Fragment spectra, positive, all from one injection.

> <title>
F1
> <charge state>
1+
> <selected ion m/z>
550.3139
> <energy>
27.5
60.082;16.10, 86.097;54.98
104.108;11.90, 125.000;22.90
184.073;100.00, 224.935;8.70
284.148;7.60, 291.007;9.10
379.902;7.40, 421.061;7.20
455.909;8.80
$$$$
The ion is C26H49NO9P+. Likely class: Glycerophospholipids. (p = 0.93).
Peaks: 184.073 = C5H15NO4P+ | 125.000 = C2H6O4P+ | 104.108 = C5H14NO+ | 86.097 = C5H12N+ | 60.082 = C3H10N+

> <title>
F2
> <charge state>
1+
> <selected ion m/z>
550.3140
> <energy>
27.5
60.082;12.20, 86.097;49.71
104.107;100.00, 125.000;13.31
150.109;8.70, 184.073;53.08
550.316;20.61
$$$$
The ion is C26H49NO9P+. Likely class: Glycerophospholipids. (p = 0.93).
Peaks: 550.316 = C26H49NO9P+ precursor | 184.073 = C5H15NO4P+ | 125.000 = C2H6O4P+ | 104.107 = C5H14NO+ | 86.097 = C5H12N+ | 60.082 = C3H10N+

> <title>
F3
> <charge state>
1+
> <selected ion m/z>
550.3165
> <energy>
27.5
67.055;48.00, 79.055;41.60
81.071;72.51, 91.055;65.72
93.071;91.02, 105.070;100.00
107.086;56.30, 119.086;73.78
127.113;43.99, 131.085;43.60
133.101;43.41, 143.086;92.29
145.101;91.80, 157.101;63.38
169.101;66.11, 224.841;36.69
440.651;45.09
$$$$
The ion is C33H44NO6+. (p = 0.92).
Peaks: 169.101 = C13H13+ | 157.101 = C12H13+ | 145.101 = C11H13+ | 143.086 = C11H11+ | 133.101 = C10H13+ | 131.085 = C10H11+ | 127.113 = C8H15O+ | 119.086 = C9H11+ | 107.086 = C8H11+ | 105.070 = C8H9+ | 93.071 = C7H9+ | 91.055 = C7H7+ | 81.071 = C6H9+ | 79.055 = C6H7+ | 67.055 = C5H7+

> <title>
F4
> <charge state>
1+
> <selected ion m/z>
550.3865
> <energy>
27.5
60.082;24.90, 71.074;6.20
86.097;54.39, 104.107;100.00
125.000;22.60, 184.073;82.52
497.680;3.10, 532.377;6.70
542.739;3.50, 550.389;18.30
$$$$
lysophosphatidylcholine; LPC 20:1; C28H56NO7P; [M+H]+. Double-bond position and branching are not determined.
Peaks: 550.389 = C28H57NO7P+ precursor | 532.377 = C28H55NO6P+ (loss of H2O) | 184.073 = C5H15NO4P+ | 125.000 = C2H6O4P+ | 104.107 = C5H14NO+ | 86.097 = C5H12N+ | 60.082 = C3H10N+

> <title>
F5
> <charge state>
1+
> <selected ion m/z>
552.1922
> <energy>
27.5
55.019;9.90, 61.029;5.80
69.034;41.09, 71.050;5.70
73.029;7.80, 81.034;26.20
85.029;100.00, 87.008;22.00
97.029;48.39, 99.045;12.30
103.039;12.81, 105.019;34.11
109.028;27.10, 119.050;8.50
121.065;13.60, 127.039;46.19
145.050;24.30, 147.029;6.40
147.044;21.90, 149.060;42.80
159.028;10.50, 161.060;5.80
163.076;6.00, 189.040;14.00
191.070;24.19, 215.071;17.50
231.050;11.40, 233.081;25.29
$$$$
The ion is C22H34NO15+. (p = 0.98).
Peaks: 233.081 = C13H13O4+ | 231.050 = C9H11O7+ | 215.071 = C13H11O3+ | 191.070 = C11H11O3+ | 189.040 = C7H9O6+ | 163.076 = C10H11O2+ | 161.060 = C10H9O2+ | 149.060 = C9H9O2+ | 147.044 = C9H7O2+ | 147.029 = C5H7O5+ | 145.050 = C6H9O4+ | 127.039 = C6H7O3+ | 121.065 = C8H9O+ | 119.050 = C8H7O+ | 109.028 = C6H5O2+ | 105.019 = C3H5O4+ | 103.039 = C4H7O3+ | 99.045 = C5H7O2+ | 97.029 = C5H5O2+ | 87.008 = C3H3O3+ | 85.029 = C4H5O2+ | 81.034 = C5H5O+ | 73.029 = C3H5O2+ | 71.050 = C4H7O+ | 69.034 = C4H5O+ | 61.029 = C2H5O2+ | 55.019 = C3H3O+

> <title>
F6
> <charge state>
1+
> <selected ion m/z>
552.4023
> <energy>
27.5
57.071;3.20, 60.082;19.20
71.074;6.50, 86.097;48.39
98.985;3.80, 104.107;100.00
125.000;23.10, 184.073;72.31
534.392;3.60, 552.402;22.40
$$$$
lysophosphatidylcholine; LPC 20:0; C28H58NO7P; [M+H]+. Branching and the place of the chain on the backbone are not determined.
Peaks: 552.402 = C28H59NO7P+ precursor | 184.073 = C5H15NO4P+ | 125.000 = C2H6O4P+ | 104.107 = C5H14NO+ | 86.097 = C5H12N+ | 60.082 = C3H10N+

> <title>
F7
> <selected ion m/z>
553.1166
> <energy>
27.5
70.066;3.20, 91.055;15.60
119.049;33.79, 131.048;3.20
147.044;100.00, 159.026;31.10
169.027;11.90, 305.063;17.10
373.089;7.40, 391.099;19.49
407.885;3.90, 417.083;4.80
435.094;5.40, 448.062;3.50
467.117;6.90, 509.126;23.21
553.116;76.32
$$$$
Unknown.

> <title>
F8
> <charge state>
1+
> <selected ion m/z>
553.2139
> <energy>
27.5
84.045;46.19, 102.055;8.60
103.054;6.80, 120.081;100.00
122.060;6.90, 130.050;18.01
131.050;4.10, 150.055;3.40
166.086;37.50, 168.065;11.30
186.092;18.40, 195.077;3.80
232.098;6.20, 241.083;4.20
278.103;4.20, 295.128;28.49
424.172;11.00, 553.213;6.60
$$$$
C24H33N4O11+; most likely C24H32N4O11 as [M+H]+. No structure assigned. (p = 0.99).
Candidates for C24H32N4O11 [M+H]+, with the chance of each: NC(CCC(=O)NC(CCC(=O)NC(CCC(=O)NC(Cc1ccccc1)C(=O)O)C(=O)O)C(=O)O)C(=O)O (in silico): 16% | not listed: 84%
Peaks: 553.213 = C24H33N4O11+ precursor | 424.172 = C19H26N3O8+ | 278.103 = C14H16NO5+ | 241.083 = C10H13N2O5+ | 232.098 = C13H14NO3+ | 186.092 = C12H12NO+ | 168.065 = C8H10NO3+ | 166.086 = C9H12NO2+ | 131.050 = C9H7O+ | 130.050 = C5H8NO3+ | 122.060 = C7H8NO+ | 120.081 = C8H10N+ | 103.054 = C8H7+ | 102.055 = C4H8NO2+ | 84.045 = C4H6NO+

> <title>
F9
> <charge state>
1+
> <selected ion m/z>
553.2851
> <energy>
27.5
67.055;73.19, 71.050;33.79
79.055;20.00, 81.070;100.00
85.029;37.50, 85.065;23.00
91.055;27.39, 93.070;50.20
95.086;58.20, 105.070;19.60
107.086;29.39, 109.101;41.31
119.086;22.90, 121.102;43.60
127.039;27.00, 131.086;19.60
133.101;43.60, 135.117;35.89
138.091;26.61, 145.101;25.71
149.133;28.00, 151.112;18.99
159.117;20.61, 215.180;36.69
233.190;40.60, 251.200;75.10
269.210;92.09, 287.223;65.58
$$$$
C25H45O13+; most likely C25H44O13 as [M+H]+. No structure assigned. (p = 0.92).
Peaks: 287.223 = C16H31O4+ | 251.200 = C16H27O2+ | 233.190 = C16H25O+ | 215.180 = C16H23+ | 159.117 = C12H15+ | 151.112 = C10H15O+ | 149.133 = C11H17+ | 145.101 = C11H13+ | 135.117 = C10H15+ | 133.101 = C10H13+ | 131.086 = C10H11+ | 127.039 = C6H7O3+ | 121.102 = C9H13+ | 119.086 = C9H11+ | 109.101 = C8H13+ | 107.086 = C8H11+ | 105.070 = C8H9+ | 95.086 = C7H11+ | 93.070 = C7H9+ | 91.055 = C7H7+ | 85.065 = C5H9O+ | 85.029 = C4H5O2+ | 81.070 = C6H9+ | 79.055 = C6H7+ | 71.050 = C4H7O+ | 67.055 = C5H7+

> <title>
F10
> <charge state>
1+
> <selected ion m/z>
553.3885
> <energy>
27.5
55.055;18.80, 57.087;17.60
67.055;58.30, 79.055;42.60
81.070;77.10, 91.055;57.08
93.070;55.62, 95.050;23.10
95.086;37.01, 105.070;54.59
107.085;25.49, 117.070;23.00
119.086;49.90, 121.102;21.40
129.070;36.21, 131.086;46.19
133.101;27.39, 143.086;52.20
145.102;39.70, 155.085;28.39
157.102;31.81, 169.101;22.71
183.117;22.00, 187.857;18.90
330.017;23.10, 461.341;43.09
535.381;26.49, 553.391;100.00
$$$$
The ion is C35H53O5+. (p = 0.97).
Peaks: 553.391 = C35H53O5+ precursor | 535.381 = C35H51O4+ (loss of H2O) | 461.341 = C32H45O2+ (loss of C3H8O3) | 183.117 = C14H15+ | 169.101 = C13H13+ | 157.102 = C12H13+ | 155.085 = C12H11+ | 145.102 = C11H13+ | 143.086 = C11H11+ | 133.101 = C10H13+ | 131.086 = C10H11+ | 129.070 = C10H9+ | 121.102 = C9H13+ | 119.086 = C9H11+ | 117.070 = C9H9+ | 107.085 = C8H11+ | 105.070 = C8H9+ | 95.086 = C7H11+ | 95.050 = C6H7O+ | 93.070 = C7H9+ | 91.055 = C7H7+ | 81.070 = C6H9+ | 79.055 = C6H7+ | 67.055 = C5H7+ | 55.055 = C4H7+

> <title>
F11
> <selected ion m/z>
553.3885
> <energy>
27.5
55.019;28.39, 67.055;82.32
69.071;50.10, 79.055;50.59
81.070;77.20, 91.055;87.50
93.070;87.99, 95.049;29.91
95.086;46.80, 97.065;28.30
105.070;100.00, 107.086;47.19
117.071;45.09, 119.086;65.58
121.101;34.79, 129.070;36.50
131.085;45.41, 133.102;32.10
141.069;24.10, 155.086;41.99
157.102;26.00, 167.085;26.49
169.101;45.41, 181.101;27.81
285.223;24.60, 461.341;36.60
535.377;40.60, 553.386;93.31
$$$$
Not annotated.

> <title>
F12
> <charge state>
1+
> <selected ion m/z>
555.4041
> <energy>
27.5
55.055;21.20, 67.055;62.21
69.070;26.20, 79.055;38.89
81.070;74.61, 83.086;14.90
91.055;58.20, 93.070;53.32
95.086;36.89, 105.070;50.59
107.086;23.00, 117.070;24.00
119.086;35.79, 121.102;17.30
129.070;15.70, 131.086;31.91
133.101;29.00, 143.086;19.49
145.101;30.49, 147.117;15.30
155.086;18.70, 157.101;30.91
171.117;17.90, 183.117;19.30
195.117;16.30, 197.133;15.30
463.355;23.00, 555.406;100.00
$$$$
The ion is C35H55O5+. (p = 0.97).
Peaks: 555.406 = C35H55O5+ precursor | 197.133 = C15H17+ | 195.117 = C15H15+ | 183.117 = C14H15+ | 171.117 = C13H15+ | 157.101 = C12H13+ | 155.086 = C12H11+ | 147.117 = C11H15+ | 145.101 = C11H13+ | 143.086 = C11H11+ | 133.101 = C10H13+ | 131.086 = C10H11+ | 129.070 = C10H9+ | 121.102 = C9H13+ | 119.086 = C9H11+ | 117.070 = C9H9+ | 107.086 = C8H11+ | 105.070 = C8H9+ | 95.086 = C7H11+ | 93.070 = C7H9+ | 91.055 = C7H7+ | 83.086 = C6H11+ | 81.070 = C6H9+ | 79.055 = C6H7+ | 69.070 = C5H9+ | 67.055 = C5H7+ | 55.055 = C4H7+

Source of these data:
Study organism: Physcomitrium patens
Instrument: Q Exactive
Title: Reference metabolome of Physcomitrium patens, several tissues, redundant spectra removed
